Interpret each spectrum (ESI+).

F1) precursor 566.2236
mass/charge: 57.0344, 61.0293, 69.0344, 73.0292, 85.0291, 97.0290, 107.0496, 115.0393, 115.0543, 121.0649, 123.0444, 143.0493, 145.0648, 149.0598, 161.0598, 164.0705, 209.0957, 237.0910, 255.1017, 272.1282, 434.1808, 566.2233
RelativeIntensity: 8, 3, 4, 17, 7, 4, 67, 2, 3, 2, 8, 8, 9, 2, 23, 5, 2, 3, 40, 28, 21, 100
ion: C3H5O+, C2H5O2+, C4H5O+, C3H5O2+, C4H5O2+, C5H5O2+, C7H7O+, -, C9H7+, -, C7H7O2+, C10H7O+, C10H9O+, -, C10H9O2+, C9H10NO2+, -, C16H13O2+, C16H15O3+, C16H18NO3+, C22H28NO8+, precursor
ID: Likely formula C27H35NO12 ([M+H]+, ion C27H36NO12+). Likely class: Isoquinolines and derivatives. Energy setting: 27.5.

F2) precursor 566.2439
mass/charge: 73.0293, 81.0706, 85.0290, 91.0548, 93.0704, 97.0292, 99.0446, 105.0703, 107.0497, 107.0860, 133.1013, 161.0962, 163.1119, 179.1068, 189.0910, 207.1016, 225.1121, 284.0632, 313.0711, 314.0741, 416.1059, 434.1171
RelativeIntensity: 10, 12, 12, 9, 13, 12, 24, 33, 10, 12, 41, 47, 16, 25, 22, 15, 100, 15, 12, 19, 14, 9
ion: C3H5O2+, C6H9+, C4H5O2+, C7H7+, C7H9+, C5H5O2+, C5H7O2+, C8H9+, C7H7O+, C8H11+, C10H13+, C11H13O+, C11H15O+, C11H15O2+, C12H13O2+, C12H15O3+, C12H17O4+, -, -, -, -, -
ID: Likely formula C24H36O14 ([M+NH4]+, ion C24H40NO14+). Energy setting: 27.5.

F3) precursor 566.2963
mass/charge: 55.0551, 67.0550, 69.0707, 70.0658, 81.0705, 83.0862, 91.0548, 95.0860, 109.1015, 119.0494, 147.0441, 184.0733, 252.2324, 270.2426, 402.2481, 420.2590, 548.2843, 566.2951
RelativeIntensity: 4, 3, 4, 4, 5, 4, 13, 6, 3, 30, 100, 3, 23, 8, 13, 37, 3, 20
ion: C4H7+, -, C5H9+, C4H8N+, C6H9+, -, C7H7+, C7H11+, -, C8H7O+, C9H7O2+, -, C16H30NO+, C16H32NO2+, C20H36NO7+, C20H38NO8+, -, precursor
ID: Composition C29H44NO10+; not identified further. Energy setting: 27.5.

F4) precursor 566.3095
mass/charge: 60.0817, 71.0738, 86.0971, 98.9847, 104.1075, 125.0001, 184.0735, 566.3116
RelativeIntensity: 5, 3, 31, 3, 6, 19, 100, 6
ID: No annotation. Energy setting: 27.5.

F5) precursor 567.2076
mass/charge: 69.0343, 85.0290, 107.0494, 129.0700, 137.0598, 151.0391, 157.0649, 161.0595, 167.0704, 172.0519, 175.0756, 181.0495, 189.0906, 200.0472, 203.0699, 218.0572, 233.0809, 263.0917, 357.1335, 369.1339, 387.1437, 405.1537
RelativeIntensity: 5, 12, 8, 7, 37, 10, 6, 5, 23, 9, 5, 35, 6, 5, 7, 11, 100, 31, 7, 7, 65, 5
ion: C4H5O+, C4H5O2+, C7H7O+, C10H9+, C8H9O2+, C8H7O3+, C11H9O+, C10H9O2+, C9H11O3+, -, C11H11O2+, C9H9O4+, C12H13O2+, -, C12H11O3+, C12H10O4+•, C13H13O4+, C14H15O5+, C20H21O6+, C21H21O6+, C21H23O7+, -
ID: Composition C27H35O13+; not identified further. Likely class: Lignan glycosides. Energy setting: 27.5.

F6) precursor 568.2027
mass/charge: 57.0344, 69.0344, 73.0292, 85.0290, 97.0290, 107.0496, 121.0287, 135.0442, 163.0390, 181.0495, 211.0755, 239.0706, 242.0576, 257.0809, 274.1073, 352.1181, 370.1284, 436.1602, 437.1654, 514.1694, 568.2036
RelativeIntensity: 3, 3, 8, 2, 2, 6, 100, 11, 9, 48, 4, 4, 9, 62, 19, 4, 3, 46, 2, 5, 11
ion: -, -, C3H5O2+, -, -, C7H7O+, C7H5O2+, C8H7O2+, C9H7O3+, C9H9O4+, -, -, -, C15H13O4+, C15H16NO4+, -, -, C21H26NO9+, -, -, precursor
ID: Likely formula C26H33NO13 ([M+H]+, ion C26H34NO13+). Energy setting: 27.5.

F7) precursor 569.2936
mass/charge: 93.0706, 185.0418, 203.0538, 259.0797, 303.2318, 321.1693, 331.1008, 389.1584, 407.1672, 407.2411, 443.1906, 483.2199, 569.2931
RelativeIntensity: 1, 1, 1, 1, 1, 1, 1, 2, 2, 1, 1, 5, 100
ion: C7H9+, C6H10NaO5+, C6H12NaO6+, C9H16NaO7+, C20H31O2+, C18H25O5+, C12H20NaO9+, -, C19H28NaO8+, C21H36NaO6+, -, C22H36NaO10+ (C5H10O lost), precursor
ID: Likely formula C27H46O11 ([M+Na]+, ion C27H46NaO11+). Energy setting: 27.5.

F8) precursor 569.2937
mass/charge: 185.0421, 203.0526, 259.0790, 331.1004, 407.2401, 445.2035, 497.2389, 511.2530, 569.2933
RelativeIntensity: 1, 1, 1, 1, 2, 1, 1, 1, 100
ion: C6H10NaO5+, C6H12NaO6+, C9H16NaO7+, C12H20NaO9+, C21H36NaO6+, -, -, -, precursor
ID: Likely formula C27H46O11 ([M+Na]+, ion C27H46NaO11+). Energy setting: 27.5.

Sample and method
Species named by the depositors: Sagittaria trifolia
MS platform: Q Exactive
Dataset: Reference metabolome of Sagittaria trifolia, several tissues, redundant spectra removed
